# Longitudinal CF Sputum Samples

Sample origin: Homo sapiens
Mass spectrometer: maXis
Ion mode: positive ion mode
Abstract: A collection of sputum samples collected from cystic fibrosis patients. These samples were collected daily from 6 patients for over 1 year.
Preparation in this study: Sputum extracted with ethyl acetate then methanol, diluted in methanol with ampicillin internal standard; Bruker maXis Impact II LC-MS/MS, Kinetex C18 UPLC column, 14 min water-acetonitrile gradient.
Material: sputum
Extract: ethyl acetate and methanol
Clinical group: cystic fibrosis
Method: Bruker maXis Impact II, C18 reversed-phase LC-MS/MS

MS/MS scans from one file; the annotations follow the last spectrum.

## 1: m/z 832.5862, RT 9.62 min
{"peakList": [[832.5850, 98, "precursor"], [830.6921, 24], [830.5579, 29], [829.6844, 59], [828.6820, 22], [816.5920, 66], [777.5316, 47], [771.4829, 23], [769.4887, 23], [695.6317, 24], [654.5269, 21], [650.5878, 25], [646.5001, 26], [493.4769, 87], [492.4746, 396, "C32H62NO2+"], [474.4662, 83, "C32H60NO+"], [462.4741, 36], [361.2680, 43], [282.2740, 32], [265.2706, 48], [264.2689, 184], [256.2655, 34], [254.2474, 29], [236.2382, 200], [185.0794, 67], [184.0734, 999], [146.9860, 38], [104.1093, 23]]}
## 2: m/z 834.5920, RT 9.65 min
{"peakList": [[818.5925, 26], [817.5862, 98], [816.5778, 212, "C44H82NO12+ loss of H2O"], [654.5289, 44, "C38H72NO7+ loss of C6H12O6"], [494.4828, 49], [493.4794, 325], [492.4753, 999, "C32H62NO2+"], [476.4804, 47, "C32H62NO+"], [475.4696, 88], [474.4650, 175, "C32H60NO+"], [462.4658, 65, "C31H60NO+"], [283.2770, 27], [282.2764, 76, "C18H36NO+"], [265.2713, 89], [264.2678, 696, "C18H34N+"], [254.2476, 55, "C16H32NO+"], [252.2669, 54, "C17H34N+"], [237.2389, 92], [236.2366, 385, "C16H30N+"], [224.2348, 37], [184.0720, 214]]}
## 3: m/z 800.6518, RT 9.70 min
{"peakList": [[800.6459, 43, "precursor"], [798.6350, 62], [797.6171, 37], [745.4833, 81], [738.5421, 24], [621.4810, 114, "C34H70O7P+ loss of C12H21N"], [599.4963, 33], [195.0059, 30], [185.0745, 78], [184.0724, 999], [146.9831, 34]]}
## 4: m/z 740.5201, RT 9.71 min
{"peakList": [[725.5527, 40], [683.4980, 163, "C39H72O7P+ loss of C2H3NO"], [682.4505, 178, "C38H67O8P+•"], [681.4395, 43], [667.4809, 36], [605.5529, 111], [603.5444, 66], [601.5167, 59, "C39H69O4+ loss of C2H6NO4P"], [600.5049, 116], [599.5044, 443], [598.4955, 41, "C35H69NO4P+ loss of C6H6O4"], [583.5510, 41], [560.4931, 43], [558.4746, 62], [514.1979, 41], [484.2781, 36], [479.4195, 44], [401.3093, 35], [363.3166, 46], [351.2494, 40], [339.2915, 42], [337.2784, 85], [303.0966, 55, "C13H20O6P+"], [294.2841, 35], [282.2808, 35], [279.2630, 41], [277.2144, 35], [263.2343, 53, "C18H31O+"], [231.0831, 49], [187.1428, 37], [185.1057, 37], [184.0724, 999], [164.0068, 34], [123.1168, 75, "C9H15+"], [121.1004, 36], [97.1001, 36]]}
## 5: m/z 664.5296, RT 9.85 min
{"peakList": [[664.5282, 45, "precursor"], [662.4688, 33], [662.3818, 32], [661.5763, 34], [661.4916, 50], [522.5178, 58, "C34H68NO2+ loss of C2H7O5P"], [515.4078, 30], [503.5023, 35], [502.4892, 35], [488.3083, 34], [340.2882, 43], [338.1713, 42], [321.2397, 32], [319.1526, 44], [236.0677, 31], [185.0778, 93], [184.0722, 999], [173.1102, 44], [137.0591, 40], [125.0955, 31], [124.9988, 103, "C2H6O4P+"], [86.0969, 108, "C5H12N+"]]}
## 6: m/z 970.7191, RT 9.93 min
{"peakList": [[968.6968, 119], [967.7225, 98], [967.6721, 150], [966.6837, 224], [954.7001, 101], [953.7037, 411, "C54H99NO12+•"], [952.9042, 67], [952.7056, 328, "C54H98NO12+ loss of H2O"], [756.5696, 55], [733.0467, 79], [726.5391, 55], [725.5458, 74], [647.6141, 65], [634.0198, 78], [630.6000, 201, "C38H80NO5+"], [630.1788, 61], [629.6072, 575], [629.5598, 94], [628.9385, 56], [628.8083, 58], [628.6736, 157, "C44H86N+"], [628.6024, 999, "C42H78NO2+"], [612.6009, 62], [611.6021, 56], [610.5834, 165], [513.4963, 55, "C36H65O+"], [429.3717, 67, "C29H49O2+"], [282.2753, 54], [280.2617, 228, "C18H34NO+"], [265.2691, 106], [264.2668, 493, "C18H34N+"], [262.2572, 164], [254.2796, 72], [252.2661, 99, "C17H34N+"]]}
## 7: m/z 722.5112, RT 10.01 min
{"peakList": [[720.5793, 21], [667.4846, 166], [666.4806, 999, "C38H69NO6P+ loss of C3H4O"], [582.4860, 45, "C38H64NO3+ loss of C3H9O4P"], [581.4930, 54], [543.4917, 113], [542.4929, 551], [520.5079, 30], [503.4959, 27], [502.4852, 49], [409.1135, 22], [370.2610, 23], [365.2628, 29], [364.2608, 222], [362.2449, 22], [361.2715, 93, "C23H37O3+"], [360.2617, 94], [359.2565, 613, "C23H35O3+"], [328.2700, 29], [280.2826, 22], [279.2677, 87, "C19H35O+"], [267.2144, 32], [266.2823, 49, "C18H36N+"], [264.2679, 22], [225.1608, 32], [197.1199, 36], [189.1621, 25], [187.1495, 45], [184.0726, 464], [171.1174, 24], [149.1310, 33], [146.9809, 75], [142.0732, 21], [131.0815, 37], [122.1041, 43], [121.0988, 60]]}
## 8: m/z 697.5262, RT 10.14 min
{"peakList": [[697.5239, 406, "precursor"], [695.5292, 105], [694.5219, 249], [666.4841, 27], [654.4310, 30], [640.4593, 64, "C34H68NNaO6P+ loss of C3H7N"], [639.4509, 216], [638.5854, 28], [638.5359, 28], [638.4515, 778, "C34H66NNaO6P+ loss of C3H9N"], [542.4893, 54], [530.3397, 26], [521.2635, 32], [516.4674, 101], [515.4609, 330], [514.7458, 26], [514.4583, 999], [492.5102, 36], [492.4770, 32], [474.4620, 47], [344.3307, 30], [336.2629, 35], [322.2064, 27], [299.1246, 37], [296.1658, 32], [268.9811, 30], [193.0824, 34], [189.1216, 29], [185.0692, 28], [184.0738, 321], [181.0856, 47], [146.9809, 259, "C2H5NaO4P+"], [121.0617, 32], [109.0977, 33], [87.0992, 30], [86.0948, 29]]}
## 9: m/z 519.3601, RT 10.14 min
{"peakList": [[519.3635, 107, "precursor"], [517.3812, 48], [475.2985, 34], [416.3549, 122], [407.1845, 52], [401.2079, 39], [371.3536, 43], [370.3509, 52], [353.1711, 45], [328.2827, 111, "C19H38NO3+ loss of C11H13NS"], [327.2911, 227], [326.2899, 999], [309.2565, 41, "C23H33+"], [307.1200, 82], [293.2966, 37], [293.1400, 42], [283.2727, 41, "C17H35N2O+"], [283.2326, 35], [278.2878, 37], [269.3158, 35], [268.2980, 247, "C18H38N+"], [251.1263, 35], [206.0623, 255, "C11H12NOS+"], [193.1900, 52], [184.0732, 140], [176.0893, 37], [175.0975, 91], [166.1595, 50], [166.0854, 185, "C9H12NO2+"], [165.0916, 45], [157.0638, 52, "C11H9O+"], [139.0854, 49, "C7H11N2O+"], [120.1149, 52], [120.0798, 105, "C8H10N+"], [116.0496, 59, "C8H6N+"], [95.0861, 41]]}
## 10: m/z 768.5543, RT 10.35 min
{"peakList": [[766.5433, 73], [726.5090, 24], [725.5120, 39], [711.5275, 33], [708.4723, 29], [707.4611, 37], [661.6205, 24], [639.4488, 36], [631.5694, 38], [631.4900, 31], [629.5283, 33], [629.4873, 26], [628.5349, 39], [627.5321, 108, "C41H71O4+ loss of C2H8NO4P"], [626.5353, 32], [625.5161, 67], [605.5407, 62], [583.5353, 25], [583.4767, 49], [578.5248, 32], [577.5140, 49, "C37H69O4+ loss of C6H10NO4P"], [542.4929, 36], [443.2565, 28], [428.2639, 26], [207.2061, 26], [195.0039, 65, "C5H8O6P+"], [185.0756, 49], [184.0725, 999], [177.0921, 29], [164.0079, 101], [146.9796, 37], [123.1216, 32], [120.9622, 29], [109.1004, 28], [93.0711, 28], [87.0978, 24]]}
## 11: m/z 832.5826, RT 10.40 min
{"peakList": [[832.5928, 144], [830.7120, 62], [830.6475, 430], [830.5621, 121], [829.5968, 76], [828.7094, 55], [828.5449, 83], [791.5772, 40], [777.5236, 108, "C42H77NNaO8P+•"], [775.5145, 40], [771.5898, 52], [771.4924, 249], [747.5128, 44], [726.6046, 41], [648.5005, 72], [647.4971, 211], [642.8596, 50], [638.4619, 57], [626.5229, 67], [625.5071, 77], [617.5021, 62], [522.3505, 45], [502.3226, 49], [465.2340, 74], [339.2883, 56, "C21H39O3+"], [278.9957, 41], [241.1027, 68, "C10H18NaO5+"], [207.1422, 64], [185.0701, 130], [184.0739, 999], [165.0893, 71, "C10H13O2+"], [146.9807, 118, "C2H5NaO4P+"], [123.1153, 40, "C9H15+"], [109.1010, 64, "C8H13+"], [98.9815, 44], [97.0636, 51, "C6H9O+"]]}
## 12: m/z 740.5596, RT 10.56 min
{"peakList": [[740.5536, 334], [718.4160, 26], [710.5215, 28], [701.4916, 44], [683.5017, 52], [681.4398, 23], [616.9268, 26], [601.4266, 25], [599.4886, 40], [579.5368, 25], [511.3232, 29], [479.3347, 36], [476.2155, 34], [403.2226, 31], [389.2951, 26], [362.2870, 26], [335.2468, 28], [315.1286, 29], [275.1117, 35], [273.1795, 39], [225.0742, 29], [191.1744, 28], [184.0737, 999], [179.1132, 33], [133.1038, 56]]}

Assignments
1 (832.5862): Ion C48H83NO8P+, likely [M+H]+ of C48H82NO8P; structure open.
2 (834.5920): Ion C44H84NO13+, likely [M+H]+ of C44H83NO13; structure open. Likely class: Sphingolipids.
3 (800.6518): Ion C46H91NO7P+, likely [M+H]+ of C46H90NO7P; structure open. Likely class: Glycerophospholipids.
4 (740.5201): The ion is C41H75NO8P+.
5 (664.5296): ether phosphatidylcholine; PC O-28:0; C36H74NO7P; [M+H]+.
6 (970.7191): Ion C54H100NO13+, likely [M+H]+ of C54H99NO13; structure open.
7 (722.5112): The ion is C41H73NO7P+.
8 (697.5262): Ion C37H75N2NaO6P+, likely [M+Na]+ of C37H75N2O6P; structure open.
9 (519.3601): Ion C30H51N2O3S+, likely [M+H]+ of C30H50N2O3S; structure open. Likely class: Carboxylic acids and derivatives.
Structure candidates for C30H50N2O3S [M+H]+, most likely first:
- CCCCCCCCC=CCCCCCCCCNC(CS)C(=O)NC(Cc1ccccc1)C(=O)O (in silico): 13%
- CCCCCCCCCCCCCCCCCC1NC(C(=O)NC(Cc2ccccc2)C(=O)O)CS1 (in silico): 7%
- something else: 80%
10 (768.5543): The ion is C43H79NO8P+.
11 (832.5826): The ion is C46H84NNaO8P+. This ion alone may not settle the call.
12 (740.5596): Level 3: PC O-34:4 | C42H78NO7P | [M+H]+.
